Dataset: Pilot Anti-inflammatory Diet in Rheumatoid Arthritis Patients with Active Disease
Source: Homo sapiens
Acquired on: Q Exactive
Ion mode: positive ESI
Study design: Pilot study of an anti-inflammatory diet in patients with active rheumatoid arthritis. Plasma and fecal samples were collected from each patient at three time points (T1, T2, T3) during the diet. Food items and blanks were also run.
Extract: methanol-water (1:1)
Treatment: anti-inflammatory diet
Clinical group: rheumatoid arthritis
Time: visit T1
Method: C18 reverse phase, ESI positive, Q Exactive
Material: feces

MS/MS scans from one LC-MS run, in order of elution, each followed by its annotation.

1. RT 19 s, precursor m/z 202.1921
72.0816 -> I=903 (C4H10N+) | 84.9604 -> I=53 | 114.0918 -> I=1000 (C6H12NO+ (loss of C4H12N2)) | 128.0710 -> I=63 | 131.1182 -> I=155 (C6H15N2O+ (loss of C4H9N)) | 156.0658 -> I=102 | 185.1651 -> I=367 (C10H21N2O+ (loss of NH3)) | 191.9902 -> I=74 | 192.9864 -> I=53 | 202.1929 -> I=333 (precursor)
Identity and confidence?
Ion C10H24N3O+, likely [M+H]+ of C10H23N3O; structure open. (p = 0.95).
Candidates for C10H23N3O [M+H]+, with the chance of each: N-[4-(4-aminobutylamino)butyl]acetamide, CC(=O)NCCCCNCCCCN (19%); N-[3-(4-aminobutylamino)propyl]propanamide, CCC(=O)NCCCNCCCCN (in silico) (9%); none of these (72%)

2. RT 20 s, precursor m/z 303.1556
70.0660 -> I=117 (C4H8N+) | 72.0816 -> I=105 (C4H10N+) | 84.0816 -> I=236 (C5H10N+) | 123.0925 -> I=87 (C7H11N2+) | 129.1024 -> I=117 (C6H13N2O+) | 140.0709 -> I=307 (C7H10NO2+) | 164.0710 -> I=203 (C9H10NO2+) | 213.1238 -> I=624 (C10H17N2O3+ (loss of C3H6O3)) | 257.1147 -> I=76 (C11H17N2O5+ (loss of C2H6O)) | 303.1572 -> I=1000 (precursor)
What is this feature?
Ion formula C13H23N2O6+; adduct and structure open. (p = 0.93)

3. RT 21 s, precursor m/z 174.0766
57.0456 -> I=170 | 71.0612 -> I=223 | 82.0658 -> I=138 (C5H8N+ (loss of C2H4O4)) | 87.0447 -> I=260 (C4H7O2+ (loss of C3H5NO2)) | 100.0763 -> I=49 (C5H10NO+ (loss of C2H2O3)) | 104.0711 -> I=160 (C4H10NO2+ (loss of C3H2O2)) | 128.0709 -> I=1000 (C6H10NO2+ (loss of CH2O2)) | 128.1073 -> I=81 | 143.0817 -> I=83 | 174.0760 -> I=135 (precursor)
What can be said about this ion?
Ion C7H12NO4+, likely [M+H]+ of C7H11NO4; structure open. (p = 0.95).
Candidates for C7H11NO4 [M+H]+, with the chance of each: CC(=O)C(=O)NCCCC(=O)O (in silico) (13%); 2,6-Piperidinedicarboxylic acid, O=C(O)C1CCCC(C(=O)O)N1 (5%); none of these (82%)

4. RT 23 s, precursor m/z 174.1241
57.0456 -> I=192 (C2H5N2+) | 71.0612 -> I=231 (C3H7N2+) | 82.0658 -> I=41 (C5H8N+ (loss of C2H8N2O2)) | 86.0607 -> I=39 (C4H8NO+ (loss of C3H8N2O)) | 87.0448 -> I=302 (C4H7O2+ (loss of C3H9N3)) | 104.0712 -> I=181 (C4H10NO2+ (loss of C3H6N2)) | 125.0713 -> I=42 (C6H9N2O+ (loss of CH7NO)) | 128.0710 -> I=302 (C6H10NO2+ (loss of CH6N2)) | 143.0817 -> I=86 (C6H11N2O2+ (loss of CH5N)) | 174.1241 -> I=1000 (precursor)
Identity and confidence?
Ion C7H16N3O2+, likely [M+H]+ of C7H15N3O2; structure open. (p = 0.95).
Candidates for C7H15N3O2 [M+H]+, with the chance of each: CN=C(NC)NCCCC(=O)O (in silico) (22%); none of these (78%)

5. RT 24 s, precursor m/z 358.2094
70.0659 -> I=38 (C4H8N+) | 84.0815 -> I=55 (C5H10N+) | 98.0719 -> I=37 (C4H8N3+) | 197.1400 -> I=81 (C9H17N4O+) | 243.1457 -> I=116 (C10H19N4O3+) | 267.1814 -> I=42 (C13H23N4O2+ (loss of C2H5NO3)) | 295.1774 -> I=125 (C14H23N4O3+ (loss of CH5NO2)) | 312.2041 -> I=68 (C14H26N5O3+ (loss of CH2O2)) | 313.1874 -> I=215 (C14H25N4O4+ (loss of CH3NO)) | 358.2091 -> I=1000 (precursor)
What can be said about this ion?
Tentative composition C15H28N5O5+. (p = 0.61)

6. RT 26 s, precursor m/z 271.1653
70.0660 -> I=77 (C4H8N+) | 84.0450 -> I=30 (C4H6NO+) | 84.0815 -> I=59 (C5H10N+) | 86.0970 -> I=36 (C5H12N+) | 110.0716 -> I=45 | 152.0711 -> I=77 (C8H10NO2+) | 166.0863 -> I=25 (C9H12NO2+) | 225.1598 -> I=218 (C12H21N2O2+ (loss of CH2O2)) | 253.1196 -> I=39 | 271.1658 -> I=1000 (precursor)
What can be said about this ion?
Tentative composition C13H23N2O4+. (p = 0.54)

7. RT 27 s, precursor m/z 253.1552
85.0656 -> I=233 (C5H9O+) | 110.0717 -> I=89 | 120.0812 -> I=723 (C8H10N+) | 123.0921 -> I=274 (C7H11N2+) | 136.0760 -> I=526 (C8H10NO+) | 137.0459 -> I=84 | 165.0551 -> I=145 (C9H9O3+ (loss of C4H12N2)) | 182.0815 -> I=244 (C9H12NO3+ (loss of C4H9N)) | 207.1495 -> I=159 (C12H19N2O+ (loss of CH2O2)) | 253.1552 -> I=1000 (precursor)
Best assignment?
Tentative composition C13H21N2O3+. (p = 0.70).
Candidates for C13H20N2O3 [M+H]+, with the chance of each: NCCCCNC(Cc1ccc(O)cc1)C(=O)O (12%); none of these (88%)

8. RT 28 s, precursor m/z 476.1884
84.0451 -> I=256 | 116.0711 -> I=167 (C5H10NO2+) | 126.0554 -> I=489 (C6H8NO2+) | 129.1026 -> I=199 (C6H13N2O+) | 138.0553 -> I=1000 (C7H8NO2+) | 144.0660 -> I=297 (C6H10NO3+) | 148.0607 -> I=809 (C5H10NO4+) | 168.0661 -> I=196 (C8H10NO3+) | 186.0765 -> I=163 (C8H12NO4+) | 301.1401 -> I=183 (C13H21N2O6+)
What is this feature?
Tentative: (anNAM)-Ae (C19H29N3O11, [M+H]+), CC(=O)NC1C2OCC(O2)C(O)C1OC(C)C(=O)NC(C)C(=O)NC(CCC(=O)O)C(=O)O, or a close isomer.

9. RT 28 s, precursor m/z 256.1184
70.0658 -> I=21 | 85.0654 -> I=26 (C5H9O+) | 126.0553 -> I=77 (C6H8NO2+) | 192.1022 -> I=231 (C11H14NO2+ (loss of CH2O2 + H2O)) | 210.1127 -> I=634 (C11H16NO3+ (loss of CH2O2)) | 228.1824 -> I=25 | 256.1181 -> I=1000 (precursor)
What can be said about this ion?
Ion C12H18NO5+, likely [M+H]+ of C12H17NO5; structure open. (p = 0.89)

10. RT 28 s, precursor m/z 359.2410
70.0659 -> I=1000 (C4H8N+) | 72.0816 -> I=302 (C4H10N+) | 84.0816 -> I=398 (C5H10N+) | 86.0971 -> I=459 (C5H12N+) | 112.0875 -> I=205 (C5H10N3+) | 129.1026 -> I=265 (C6H13N2O+) | 130.0502 -> I=176 (C5H8NO3+) | 147.0765 -> I=190 (C5H11N2O3+) | 246.1565 -> I=396 (C9H20N5O3+) | 359.2428 -> I=974 (precursor)
What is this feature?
Ion C15H31N6O4+, likely [M+H]+ of C15H30N6O4; structure open. (p = 0.97)

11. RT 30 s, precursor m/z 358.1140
84.0815 -> I=136 (C5H10N+) | 129.1026 -> I=122 | 134.0602 -> I=124 (C8H8NO+) | 150.0553 -> I=229 (C8H8NO2+) | 151.0393 -> I=503 (C8H7O3+) | 178.0502 -> I=297 (C9H8NO3+) | 179.0343 -> I=1000 (C9H7O4+) | 182.0451 -> I=130 (C8H8NO4+) | 196.0609 -> I=227 (C9H10NO4+) | 238.0714 -> I=194 (C11H12NO5+)
What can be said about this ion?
Ion formula C15H20NO9+; adduct and structure open. (p = 1.00)

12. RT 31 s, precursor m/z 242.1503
83.0611 -> I=1000 (C4H7N2+) | 84.0814 -> I=59 (C5H10N+) | 86.0971 -> I=117 (C5H12N+) | 129.0661 -> I=55 (C5H9N2O2+) | 129.1026 -> I=141 (C6H13N2O+) | 164.0821 -> I=47 (C8H10N3O+ (loss of C3H10O2)) | 196.1449 -> I=484 (C10H18N3O+ (loss of CH2O2)) | 210.0877 -> I=114 | 224.0913 -> I=89 | 242.1504 -> I=962 (precursor)
What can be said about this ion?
Ion formula C11H20N3O3+; adduct and structure open. (p = 0.99)

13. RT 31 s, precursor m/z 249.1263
55.0551 -> I=76 (C4H7+) | 70.0661 -> I=50 (C4H8N+) | 72.0816 -> I=1000 (C4H10N+ valine immonium) | 84.0815 -> I=68 (C5H10N+) | 86.0974 -> I=40 (C5H12N+) | 104.0538 -> I=50 (C4H10NS+) | 133.0324 -> I=48 (C5H9O2S+ from *C(CCSC)C(=O)O) | 150.0586 -> I=236 (C5H12NO2S+ from *NC(CCSC)C(=O)O) | 203.1183 -> I=105 | 249.1255 -> I=236 (precursor)
Annotation?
[M+H]+ of C10H20N2O3S; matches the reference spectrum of CSCCC(NC(=O)C(N)C(C)C)C(=O)O.

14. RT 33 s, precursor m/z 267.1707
72.0816 -> I=496 (C4H10N+) | 85.0655 -> I=149 (C5H9O+) | 107.0497 -> I=990 (C7H7O+) | 120.0813 -> I=354 (C8H10N+) | 137.1076 -> I=242 (C8H13N2+) | 146.0636 -> I=129 | 168.1023 -> I=1000 (C9H14NO2+ (loss of C5H9NO)) | 221.1659 -> I=138 (C13H21N2O+ (loss of CH2O2)) | 249.1586 -> I=128 | 267.1710 -> I=756 (precursor)
What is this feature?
Ion formula C14H23N2O3+; adduct and structure open. (p = 1.00)

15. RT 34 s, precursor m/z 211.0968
79.0548 -> I=46 (C6H7+) | 81.0706 -> I=34 | 95.0861 -> I=93 (C7H11+) | 105.0704 -> I=1000 (C8H9+) | 109.0652 -> I=49 (C7H9O+) | 123.0809 -> I=70 (C8H11O+ (loss of C3H4O3)) | 133.0652 -> I=276 (C9H9O+ (loss of C2H6O3)) | 151.0756 -> I=253 (C9H11O2+ (loss of C2H4O2)) | 165.0914 -> I=102 (C10H13O2+ (loss of CH2O2)) | 179.0701 -> I=45 (C10H11O3+ (loss of CH4O))
What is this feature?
Ion formula C11H15O4+; adduct and structure open. (p = 1.00)

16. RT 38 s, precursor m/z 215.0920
70.0659 -> I=260 | 105.0704 -> I=356 (C8H9+) | 107.0861 -> I=208 (C8H11+) | 123.0810 -> I=179 (C8H11O+ (loss of C2H4O4)) | 133.0653 -> I=160 (C9H9O+ (loss of CH6O4)) | 151.0756 -> I=1000 (C9H11O2+ (loss of CH2O2 + H2O)) | 169.0860 -> I=573 (C9H13O3+ (loss of CH2O2)) | 179.0706 -> I=256 (C10H11O3+ (loss of 2 H2O)) | 197.0810 -> I=251 (C10H13O4+ (loss of H2O)) | 215.0918 -> I=488 (precursor)
Identity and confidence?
Best formula C10H14O5 as [M+H]+; not identified further.

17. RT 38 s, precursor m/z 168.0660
69.0707 -> I=968 (C5H9+ (loss of C3HNO3)) | 70.0659 -> I=149 (C4H8N+ (loss of C4H2O3)) | 95.0498 -> I=108 (C6H7O+ (loss of C2H3NO2)) | 97.0654 -> I=79 (C6H9O+ (loss of C2HNO2)) | 112.0762 -> I=267 (C6H10NO+ (loss of C2O2)) | 123.0442 -> I=82 (C7H7O2+ (loss of CH3NO)) | 126.0557 -> I=51 (C6H8NO2+ (loss of C2H2O)) | 140.0345 -> I=662 (C6H6NO3+ (loss of C2H4)) | 140.0708 -> I=1000 (C7H10NO2+ (loss of CO)) | 168.0659 -> I=324 (precursor)
Which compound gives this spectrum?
Ion formula C8H10NO3+; adduct and structure open. (p = 0.99)

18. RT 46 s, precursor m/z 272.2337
84.0813 -> I=52 (C5H10N+) | 86.0972 -> I=85 (C5H12N+) | 100.0764 -> I=68 (C5H10NO+) | 114.0918 -> I=909 (C6H12NO+) | 128.1073 -> I=499 (C7H14NO+) | 129.1029 -> I=60 (C6H13N2O+) | 142.1234 -> I=74 (C8H16NO+) | 176.2189 -> I=58 | 223.9745 -> I=50 | 272.2336 -> I=1000 (precursor)
Identity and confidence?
Ion formula C14H30N3O2+; adduct and structure open. (p = 0.98)

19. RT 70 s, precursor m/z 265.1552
86.0972 -> I=78 (C5H12N+) | 105.0340 -> I=270 (C7H5O+) | 125.1077 -> I=124 (C7H13N2+) | 126.0916 -> I=107 (C7H12NO+) | 134.0603 -> I=34 | 162.0916 -> I=1000 (C10H12NO+) | 180.1026 -> I=33 | 247.1444 -> I=60 (C14H19N2O2+ (loss of H2O)) | 265.1546 -> I=448 (precursor)
Identity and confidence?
Ion C14H21N2O3+, likely [M+H]+ of C14H20N2O3; structure open. (p = 0.98)

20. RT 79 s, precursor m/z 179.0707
91.0549 -> I=153 (C7H7+ (loss of C3H4O3)) | 93.0706 -> I=71 | 119.0495 -> I=314 (C8H7O+ (loss of C2H4O2)) | 123.0808 -> I=90 (C8H11O+ (loss of C2O2)) | 133.0650 -> I=129 (C9H9O+ (loss of CH2O2)) | 136.0524 -> I=119 (C8H8O2+•) | 137.0600 -> I=59 (C8H9O2+ (loss of C2H2O)) | 147.0442 -> I=244 (C9H7O2+ (loss of CH4O)) | 151.0756 -> I=808 (C9H11O2+ (loss of CO)) | 179.0705 -> I=1000 (precursor)
Identity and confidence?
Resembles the [M+H-H2O]+ spectrum of 1-acetyl-2,4-dimethoxybenzene (COc1ccc(C(C)=O)c(OC)c1, m/z 163.0754); the precursor differs by +O. Ion formula C10H11O3+. The formula is firmer than the structure.
